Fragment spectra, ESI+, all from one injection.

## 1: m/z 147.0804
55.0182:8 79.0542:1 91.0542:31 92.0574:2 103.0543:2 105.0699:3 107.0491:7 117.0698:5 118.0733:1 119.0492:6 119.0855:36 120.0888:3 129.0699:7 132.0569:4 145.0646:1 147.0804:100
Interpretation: Composition C10H11O+; not identified further. Confidence 1.00. RT 2.4 min.
Peaks:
m/z 55.0182 C3H3O+
m/z 91.0542 C7H7+
m/z 103.0543 C8H7+
m/z 105.0699 C8H9+
m/z 107.0491 C7H7O+
m/z 117.0698 C9H9+
m/z 119.0492 C8H7O+
m/z 119.0855 C9H11+
m/z 129.0699 C10H9+
m/z 132.0569 C9H8O+•
m/z 147.0804 C10H11O+ (precursor)

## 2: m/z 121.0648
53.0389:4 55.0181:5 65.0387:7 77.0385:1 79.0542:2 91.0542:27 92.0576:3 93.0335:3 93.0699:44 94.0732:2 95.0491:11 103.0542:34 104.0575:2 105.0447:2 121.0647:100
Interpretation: Composition C8H9O+; not identified further. Class: Benzene and substituted derivatives. Confidence 1.00. RT 2.4 min.
Peaks:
m/z 53.0389 C4H5+
m/z 55.0181 C3H3O+
m/z 65.0387 C5H5+
m/z 79.0542 C6H7+
m/z 91.0542 C7H7+
m/z 93.0335 C6H5O+
m/z 93.0699 C7H9+
m/z 95.0491 C6H7O+
m/z 103.0542 C8H7+
m/z 121.0647 C8H9O+ (precursor)

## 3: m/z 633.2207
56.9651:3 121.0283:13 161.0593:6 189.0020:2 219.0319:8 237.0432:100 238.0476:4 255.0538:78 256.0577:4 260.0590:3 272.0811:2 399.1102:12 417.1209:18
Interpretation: No annotation. RT 2.5 min.

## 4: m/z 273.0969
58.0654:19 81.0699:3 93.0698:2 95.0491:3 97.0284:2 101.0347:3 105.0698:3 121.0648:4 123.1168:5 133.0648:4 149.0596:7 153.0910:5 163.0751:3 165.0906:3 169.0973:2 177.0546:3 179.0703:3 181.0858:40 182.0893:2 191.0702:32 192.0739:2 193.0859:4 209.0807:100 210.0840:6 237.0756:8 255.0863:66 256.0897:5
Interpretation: C12H17O7+; most likely C12H16O7 as [M+H]+. No structure assigned. Confidence 0.99. RT 2.5 min.
Peaks:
m/z 123.1168 C9H15+
m/z 133.0648 C9H9O+
m/z 149.0596 C9H9O2+
m/z 153.0910 C9H13O2+
m/z 181.0858 C10H13O3+
m/z 191.0702 C11H11O3+
m/z 193.0859 C11H13O3+
m/z 209.0807 C11H13O4+
m/z 237.0756 C12H13O5+
m/z 255.0863 C12H15O6+

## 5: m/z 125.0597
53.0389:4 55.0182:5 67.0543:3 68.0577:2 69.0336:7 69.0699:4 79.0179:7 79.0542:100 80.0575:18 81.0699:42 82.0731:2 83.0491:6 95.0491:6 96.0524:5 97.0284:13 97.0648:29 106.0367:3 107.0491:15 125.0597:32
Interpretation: Composition C7H9O2+; not identified further. Confidence 0.99. RT 2.5 min.
Peaks:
m/z 53.0389 C4H5+
m/z 55.0182 C3H3O+
m/z 69.0336 C4H5O+
m/z 79.0179 C5H3O+
m/z 79.0542 C6H7+
m/z 81.0699 C6H9+
m/z 83.0491 C5H7O+
m/z 95.0491 C6H7O+
m/z 97.0284 C5H5O2+
m/z 97.0648 C6H9O+
m/z 107.0491 C7H7O+
m/z 125.0597 C7H9O2+ (precursor)

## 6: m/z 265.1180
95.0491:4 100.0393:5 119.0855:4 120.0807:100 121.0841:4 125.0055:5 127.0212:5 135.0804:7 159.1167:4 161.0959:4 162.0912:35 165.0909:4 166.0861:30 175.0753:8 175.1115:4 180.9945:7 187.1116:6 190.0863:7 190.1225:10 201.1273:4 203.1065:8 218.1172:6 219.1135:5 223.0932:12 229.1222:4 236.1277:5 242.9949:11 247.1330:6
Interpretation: C13H17N2O4+; most likely C13H16N2O4 as [M+H]+. No structure assigned. Class: Carboxylic acids and derivatives. Confidence 0.98. RT 2.5 min.
Peaks:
m/z 100.0393 C4H6NO2+
m/z 120.0807 C8H10N+
m/z 135.0804 C9H11O+
m/z 161.0959 C11H13O+
m/z 162.0912 C10H12NO+
m/z 166.0861 C9H12NO2+
m/z 175.0753 C11H11O2+
m/z 175.1115 C12H15O+
m/z 190.0863 C11H12NO2+
m/z 190.1225 C12H16NO+
m/z 219.1135 C12H15N2O2+
Chance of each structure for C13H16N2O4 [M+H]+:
2-[[(2S)-2-acetamido-3-phenylpropanoyl]amino]acetic acid, CC(=O)NC(Cc1ccccc1)C(=O)NCC(=O)O 0.19
2-[(2-acetamidoacetyl)amino]-3-phenylpropanoic acid, CC(=O)NCC(=O)NC(Cc1ccccc1)C(=O)O 0.06
other 0.75

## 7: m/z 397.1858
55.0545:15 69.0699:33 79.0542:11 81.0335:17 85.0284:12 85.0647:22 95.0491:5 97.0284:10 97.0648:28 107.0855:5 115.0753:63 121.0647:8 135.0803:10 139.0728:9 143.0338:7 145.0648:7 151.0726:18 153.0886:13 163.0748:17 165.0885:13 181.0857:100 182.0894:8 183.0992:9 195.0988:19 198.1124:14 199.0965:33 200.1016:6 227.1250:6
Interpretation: Composition C20H29O8+; not identified further. Confidence 0.99. RT 2.6 min.
Peaks:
m/z 55.0545 C4H7+
m/z 69.0699 C5H9+
m/z 79.0542 C6H7+
m/z 81.0335 C5H5O+
m/z 85.0284 C4H5O2+
m/z 85.0647 C5H9O+
m/z 95.0491 C6H7O+
m/z 97.0284 C5H5O2+
m/z 97.0648 C6H9O+
m/z 107.0855 C8H11+
m/z 115.0753 C6H11O2+
m/z 121.0647 C8H9O+
m/z 135.0803 C9H11O+
m/z 143.0338 C6H7O4+
m/z 145.0648 C10H9O+
m/z 163.0748 C10H11O2+
m/z 181.0857 C10H13O3+
m/z 199.0965 C10H15O4+

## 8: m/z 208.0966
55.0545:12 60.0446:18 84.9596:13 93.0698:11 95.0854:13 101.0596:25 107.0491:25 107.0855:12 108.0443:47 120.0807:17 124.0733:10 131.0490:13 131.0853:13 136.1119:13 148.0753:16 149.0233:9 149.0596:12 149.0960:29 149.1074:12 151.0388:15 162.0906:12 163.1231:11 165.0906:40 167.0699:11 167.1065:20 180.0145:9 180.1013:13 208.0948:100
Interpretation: C11H14NO3+; most likely C11H13NO3 as [M+H]+. No structure assigned. Confidence 0.74. RT 2.6 min.
Peaks:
m/z 55.0545 C4H7+
m/z 60.0446 C2H6NO+
m/z 93.0698 C7H9+
m/z 95.0854 C7H11+
m/z 101.0596 C5H9O2+
m/z 107.0491 C7H7O+
m/z 107.0855 C8H11+
m/z 108.0443 C6H6NO+
m/z 120.0807 C8H10N+
m/z 131.0490 C9H7O+
m/z 131.0853 C10H11+
m/z 136.1119 C9H14N+
m/z 148.0753 C9H10NO+
m/z 149.0233 C8H5O3+
m/z 149.0596 C9H9O2+
m/z 149.0960 C10H13O+
m/z 151.0388 C8H7O3+
m/z 162.0906 C10H12NO+
m/z 165.0906 C10H13O2+
m/z 167.0699 C9H11O3+
m/z 180.1013 C10H14NO2+
m/z 208.0948 C11H14NO3+ (precursor)

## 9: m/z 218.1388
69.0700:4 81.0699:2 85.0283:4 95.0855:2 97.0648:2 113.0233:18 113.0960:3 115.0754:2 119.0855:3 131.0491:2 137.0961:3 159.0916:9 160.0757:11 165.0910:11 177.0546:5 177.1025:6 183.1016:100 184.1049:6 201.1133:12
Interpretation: C10H20NO4+; most likely C10H16O4 as [M+NH4]+. No structure assigned. Confidence 0.99. RT 2.6 min.
Peaks:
m/z 69.0700 C5H9+
m/z 113.0233 C5H5O3+
m/z 165.0910 C10H13O2+
m/z 183.1016 C10H15O3+

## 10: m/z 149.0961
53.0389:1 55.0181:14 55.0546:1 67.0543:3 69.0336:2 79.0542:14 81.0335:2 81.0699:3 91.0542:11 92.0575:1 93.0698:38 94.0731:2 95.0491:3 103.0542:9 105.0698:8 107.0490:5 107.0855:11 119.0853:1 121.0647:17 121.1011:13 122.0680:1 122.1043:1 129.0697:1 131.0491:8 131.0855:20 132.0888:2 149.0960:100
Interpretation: Composition C10H13O+; not identified further. Possibly formed in the source. Confidence 1.00. RT 2.6 min.
Peaks:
m/z 55.0181 C3H3O+
m/z 67.0543 C5H7+
m/z 69.0336 C4H5O+
m/z 79.0542 C6H7+
m/z 81.0335 C5H5O+
m/z 81.0699 C6H9+
m/z 91.0542 C7H7+
m/z 93.0698 C7H9+
m/z 95.0491 C6H7O+
m/z 103.0542 C8H7+
m/z 105.0698 C8H9+
m/z 107.0490 C7H7O+
m/z 107.0855 C8H11+
m/z 121.0647 C8H9O+
m/z 121.1011 C9H13+
m/z 131.0855 C10H11+
m/z 149.0960 C10H13O+ (precursor)

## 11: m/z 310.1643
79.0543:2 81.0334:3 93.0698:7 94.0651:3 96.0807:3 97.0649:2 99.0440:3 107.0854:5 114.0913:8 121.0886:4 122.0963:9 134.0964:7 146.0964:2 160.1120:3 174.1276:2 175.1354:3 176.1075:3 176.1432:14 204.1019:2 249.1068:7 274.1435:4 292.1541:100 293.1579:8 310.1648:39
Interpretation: Composition C16H24NO5+; not identified further. Confidence 0.98. RT 2.6 min.
Peaks:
m/z 93.0698 C7H9+
m/z 107.0854 C8H11+
m/z 114.0913 C6H12NO+
m/z 122.0963 C8H12N+
m/z 134.0964 C9H12N+
m/z 176.1432 C12H18N+
m/z 292.1541 C16H22NO4+
m/z 310.1648 C16H24NO5+ (precursor)

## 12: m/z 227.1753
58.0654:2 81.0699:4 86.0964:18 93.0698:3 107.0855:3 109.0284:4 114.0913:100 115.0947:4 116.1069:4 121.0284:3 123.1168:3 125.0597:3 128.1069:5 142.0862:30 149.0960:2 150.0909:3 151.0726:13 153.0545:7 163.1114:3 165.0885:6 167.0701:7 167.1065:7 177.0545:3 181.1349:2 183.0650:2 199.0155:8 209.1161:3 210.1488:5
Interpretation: Composition C12H23N2O2+; not identified further. Confidence 0.98. RT 2.6 min.
Peaks:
m/z 86.0964 C5H12N+
m/z 109.0284 C6H5O2+
m/z 114.0913 C6H12NO+
m/z 128.1069 C7H14NO+
m/z 142.0862 C7H12NO2+
m/z 167.1065 C10H15O2+
m/z 210.1488 C12H20NO2+

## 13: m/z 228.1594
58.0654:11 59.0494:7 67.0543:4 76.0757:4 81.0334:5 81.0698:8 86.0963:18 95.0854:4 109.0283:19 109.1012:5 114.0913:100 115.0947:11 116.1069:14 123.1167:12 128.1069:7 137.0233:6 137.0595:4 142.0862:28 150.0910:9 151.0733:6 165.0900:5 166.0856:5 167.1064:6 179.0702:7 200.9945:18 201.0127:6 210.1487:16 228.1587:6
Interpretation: Tentative composition C12H22NO3+. Confidence 0.59. RT 2.6 min.
Peaks:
m/z 58.0654 C3H8N+
m/z 59.0494 C3H7O+
m/z 67.0543 C5H7+
m/z 76.0757 C3H10NO+
m/z 81.0334 C5H5O+
m/z 81.0698 C6H9+
m/z 86.0963 C5H12N+
m/z 95.0854 C7H11+
m/z 109.0283 C6H5O2+
m/z 109.1012 C8H13+
m/z 114.0913 C6H12NO+
m/z 116.1069 C6H14NO+
m/z 123.1167 C9H15+
m/z 128.1069 C7H14NO+
m/z 142.0862 C7H12NO2+
m/z 150.0910 C9H12NO+
m/z 165.0900 C10H13O2+
m/z 166.0856 C9H12NO2+
m/z 167.1064 C10H15O2+
m/z 210.1487 C12H20NO2+
m/z 228.1587 C12H22NO3+ (precursor)

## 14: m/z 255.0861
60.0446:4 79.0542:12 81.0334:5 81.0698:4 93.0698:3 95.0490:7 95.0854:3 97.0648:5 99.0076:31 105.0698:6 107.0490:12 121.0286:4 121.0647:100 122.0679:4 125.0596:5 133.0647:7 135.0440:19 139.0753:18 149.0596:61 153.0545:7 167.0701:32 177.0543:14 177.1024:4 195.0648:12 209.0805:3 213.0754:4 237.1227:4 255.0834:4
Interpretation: Composition C12H15O6+; not identified further. Confidence 1.00. RT 2.6 min.
Peaks:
m/z 79.0542 C6H7+
m/z 81.0334 C5H5O+
m/z 95.0490 C6H7O+
m/z 97.0648 C6H9O+
m/z 99.0076 C4H3O3+
m/z 105.0698 C8H9+
m/z 107.0490 C7H7O+
m/z 121.0286 C7H5O2+
m/z 121.0647 C8H9O+
m/z 125.0596 C7H9O2+
m/z 133.0647 C9H9O+
m/z 135.0440 C8H7O2+
m/z 139.0753 C8H11O2+
m/z 149.0596 C9H9O2+
m/z 153.0545 C8H9O3+
m/z 167.0701 C9H11O3+
m/z 177.0543 C10H9O3+
m/z 195.0648 C10H11O4+
m/z 255.0834 C12H15O6+ (precursor)

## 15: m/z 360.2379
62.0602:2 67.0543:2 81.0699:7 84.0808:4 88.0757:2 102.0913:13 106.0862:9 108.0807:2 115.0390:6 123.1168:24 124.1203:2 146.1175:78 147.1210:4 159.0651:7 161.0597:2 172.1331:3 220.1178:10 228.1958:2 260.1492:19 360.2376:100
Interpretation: C18H34NO6+; most likely C18H33NO6 as [M+H]+. No structure assigned. Class: Fatty Acyls. Confidence 0.97. RT 2.6 min.
Peaks:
m/z 81.0699 C6H9+
m/z 84.0808 C5H10N+
m/z 102.0913 C5H12NO+
m/z 106.0862 C4H12NO2+
m/z 115.0390 C5H7O3+
m/z 123.1168 C9H15+
m/z 146.1175 C7H16NO2+
m/z 159.0651 C7H11O4+
m/z 172.1331 C9H18NO2+
m/z 220.1178 C9H18NO5+
m/z 260.1492 C12H22NO5+
m/z 360.2376 C18H34NO6+ (precursor)
Chance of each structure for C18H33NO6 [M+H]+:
COC(=O)CCC(=O)OCCOCCN1C(C)(C)CC(O)CC1(C)C (in silico) 0.13
COC(=O)CCC(=O)OC1CC(C)(C)N(OCC(C)(C)O)C(C)(C)C1 0.07
other 0.80

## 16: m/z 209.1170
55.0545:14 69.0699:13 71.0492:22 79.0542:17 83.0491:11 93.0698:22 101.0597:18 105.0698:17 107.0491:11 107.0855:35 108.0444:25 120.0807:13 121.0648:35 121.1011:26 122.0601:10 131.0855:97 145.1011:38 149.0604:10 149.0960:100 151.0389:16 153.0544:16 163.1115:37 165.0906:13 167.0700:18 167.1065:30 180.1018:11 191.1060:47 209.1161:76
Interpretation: Level 4: C12H17O3+. RT 2.7 min.
Peaks:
m/z 55.0545 C4H7+
m/z 69.0699 C5H9+
m/z 71.0492 C4H7O+
m/z 79.0542 C6H7+
m/z 83.0491 C5H7O+
m/z 93.0698 C7H9+
m/z 101.0597 C5H9O2+
m/z 105.0698 C8H9+
m/z 107.0491 C7H7O+
m/z 107.0855 C8H11+
m/z 121.0648 C8H9O+
m/z 121.1011 C9H13+
m/z 131.0855 C10H11+
m/z 145.1011 C11H13+
m/z 149.0604 C9H9O2+
m/z 149.0960 C10H13O+
m/z 151.0389 C8H7O3+
m/z 153.0544 C8H9O3+
m/z 163.1115 C11H15O+
m/z 165.0906 C10H13O2+
m/z 167.0700 C9H11O3+
m/z 167.1065 C10H15O2+
m/z 191.1060 C12H15O2+
m/z 209.1161 C12H17O3+ (precursor)

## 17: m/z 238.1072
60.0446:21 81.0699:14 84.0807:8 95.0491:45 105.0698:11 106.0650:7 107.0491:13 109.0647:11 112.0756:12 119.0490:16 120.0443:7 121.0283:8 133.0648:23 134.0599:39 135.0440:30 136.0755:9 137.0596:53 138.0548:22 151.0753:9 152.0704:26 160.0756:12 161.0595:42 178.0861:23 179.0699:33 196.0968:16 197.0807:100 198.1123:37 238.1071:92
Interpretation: Composition C12H16NO4+; not identified further. Confidence 0.98. RT 2.7 min.
Peaks:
m/z 60.0446 C2H6NO+
m/z 81.0699 C6H9+
m/z 84.0807 C5H10N+
m/z 95.0491 C6H7O+
m/z 105.0698 C8H9+
m/z 106.0650 C7H8N+
m/z 107.0491 C7H7O+
m/z 109.0647 C7H9O+
m/z 112.0756 C6H10NO+
m/z 119.0490 C8H7O+
m/z 120.0443 C7H6NO+
m/z 121.0283 C7H5O2+
m/z 133.0648 C9H9O+
m/z 134.0599 C8H8NO+
m/z 135.0440 C8H7O2+
m/z 136.0755 C8H10NO+
m/z 137.0596 C8H9O2+
m/z 138.0548 C7H8NO2+
m/z 151.0753 C9H11O2+
m/z 152.0704 C8H10NO2+
m/z 160.0756 C10H10NO+
m/z 161.0595 C10H9O2+
m/z 178.0861 C10H12NO2+
m/z 179.0699 C10H11O3+
m/z 196.0968 C10H14NO3+
m/z 197.0807 C10H13O4+
m/z 238.1071 C12H16NO4+ (precursor)

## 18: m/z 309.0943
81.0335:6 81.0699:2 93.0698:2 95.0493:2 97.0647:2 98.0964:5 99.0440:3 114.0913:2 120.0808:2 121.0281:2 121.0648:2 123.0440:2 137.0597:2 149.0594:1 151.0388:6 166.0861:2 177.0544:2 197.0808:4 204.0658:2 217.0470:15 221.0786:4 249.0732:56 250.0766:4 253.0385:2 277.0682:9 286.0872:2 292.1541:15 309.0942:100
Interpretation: C13H18NaO7+; most likely C13H18O7 as [M+Na]+. No structure assigned. Confidence 0.98. RT 2.7 min.
Peaks:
m/z 81.0335 C5H5O+
m/z 97.0647 C6H9O+
m/z 99.0440 C5H7O2+
m/z 151.0388 C8H7O3+
m/z 177.0544 C10H9O3+
m/z 197.0808 C10H13O4+
m/z 217.0470 C10H10NaO4+
m/z 221.0786 C10H14NaO4+
m/z 249.0732 C11H14NaO5+
m/z 277.0682 C12H14NaO6+
m/z 309.0942 C13H18NaO7+ (precursor)

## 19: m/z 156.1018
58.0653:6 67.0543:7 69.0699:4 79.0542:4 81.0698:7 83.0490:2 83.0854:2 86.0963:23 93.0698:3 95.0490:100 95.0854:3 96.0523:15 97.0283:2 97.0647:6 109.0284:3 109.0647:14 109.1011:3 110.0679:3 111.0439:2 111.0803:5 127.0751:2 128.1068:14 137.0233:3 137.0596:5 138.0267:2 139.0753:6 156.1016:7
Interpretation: Composition C8H14NO2+; not identified further. Confidence 1.00. RT 2.7 min.
Peaks:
m/z 67.0543 C5H7+
m/z 69.0699 C5H9+
m/z 79.0542 C6H7+
m/z 81.0698 C6H9+
m/z 95.0490 C6H7O+
m/z 97.0647 C6H9O+
m/z 109.0647 C7H9O+
m/z 111.0803 C7H11O+
m/z 139.0753 C8H11O2+
m/z 156.1016 C8H14NO2+ (precursor)

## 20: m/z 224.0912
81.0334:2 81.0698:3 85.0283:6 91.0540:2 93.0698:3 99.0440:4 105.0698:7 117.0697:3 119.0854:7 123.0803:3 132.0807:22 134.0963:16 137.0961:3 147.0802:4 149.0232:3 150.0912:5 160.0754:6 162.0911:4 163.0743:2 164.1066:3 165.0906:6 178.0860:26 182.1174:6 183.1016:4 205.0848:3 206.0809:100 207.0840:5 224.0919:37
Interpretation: C11H14NO4+; most likely C11H13NO4 as [M+H]+. No structure assigned. Confidence 0.83. RT 2.7 min.
Peaks:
m/z 85.0283 C4H5O2+
m/z 105.0698 C8H9+
m/z 119.0854 C9H11+
m/z 132.0807 C9H10N+
m/z 134.0963 C9H12N+
m/z 150.0912 C9H12NO+
m/z 160.0754 C10H10NO+
m/z 165.0906 C10H13O2+
m/z 178.0860 C10H12NO2+
m/z 206.0809 C11H12NO3+
m/z 224.0919 C11H14NO4+ (precursor)

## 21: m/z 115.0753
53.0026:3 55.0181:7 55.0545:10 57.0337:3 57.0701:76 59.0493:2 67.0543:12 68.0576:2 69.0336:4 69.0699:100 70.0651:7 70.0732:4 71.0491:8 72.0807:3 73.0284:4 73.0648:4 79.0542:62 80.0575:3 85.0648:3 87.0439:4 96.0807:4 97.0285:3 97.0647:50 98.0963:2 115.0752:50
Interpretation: Composition C6H11O2+; not identified further. Confidence 1.00. RT 2.7 min.
Peaks:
m/z 55.0181 C3H3O+
m/z 55.0545 C4H7+
m/z 57.0701 C4H9+
m/z 67.0543 C5H7+
m/z 69.0336 C4H5O+
m/z 69.0699 C5H9+
m/z 71.0491 C4H7O+
m/z 73.0648 C4H9O+
m/z 79.0542 C6H7+
m/z 87.0439 C4H7O2+
m/z 97.0647 C6H9O+
m/z 115.0752 C6H11O2+ (precursor)

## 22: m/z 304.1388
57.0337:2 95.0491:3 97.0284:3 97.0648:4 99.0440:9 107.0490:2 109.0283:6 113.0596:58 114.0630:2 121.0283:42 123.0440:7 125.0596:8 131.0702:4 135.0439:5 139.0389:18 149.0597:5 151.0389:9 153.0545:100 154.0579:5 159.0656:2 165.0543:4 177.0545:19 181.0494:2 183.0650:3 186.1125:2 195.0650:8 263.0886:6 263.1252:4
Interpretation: C13H22NO7+; most likely C13H18O7 as [M+NH4]+. No structure assigned. Confidence 1.00. RT 2.7 min.
Peaks:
m/z 97.0648 C6H9O+
m/z 99.0440 C5H7O2+
m/z 109.0283 C6H5O2+
m/z 113.0596 C6H9O2+
m/z 121.0283 C7H5O2+
m/z 123.0440 C7H7O2+
m/z 125.0596 C7H9O2+
m/z 135.0439 C8H7O2+
m/z 139.0389 C7H7O3+
m/z 149.0597 C9H9O2+
m/z 151.0389 C8H7O3+
m/z 153.0545 C8H9O3+
m/z 165.0543 C9H9O3+
m/z 177.0545 C10H9O3+
m/z 195.0650 C10H11O4+

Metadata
Organism: Alternaria
Acquired on: Q Exactive
Study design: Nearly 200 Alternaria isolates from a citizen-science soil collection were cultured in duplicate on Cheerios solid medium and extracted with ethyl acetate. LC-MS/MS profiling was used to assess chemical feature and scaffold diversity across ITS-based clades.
Extract: ethyl acetate
Time: 3 weeks
Material: fungal culture extract
Method: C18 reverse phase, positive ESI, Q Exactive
Project: Chemical and Genetic Fungal Diversity
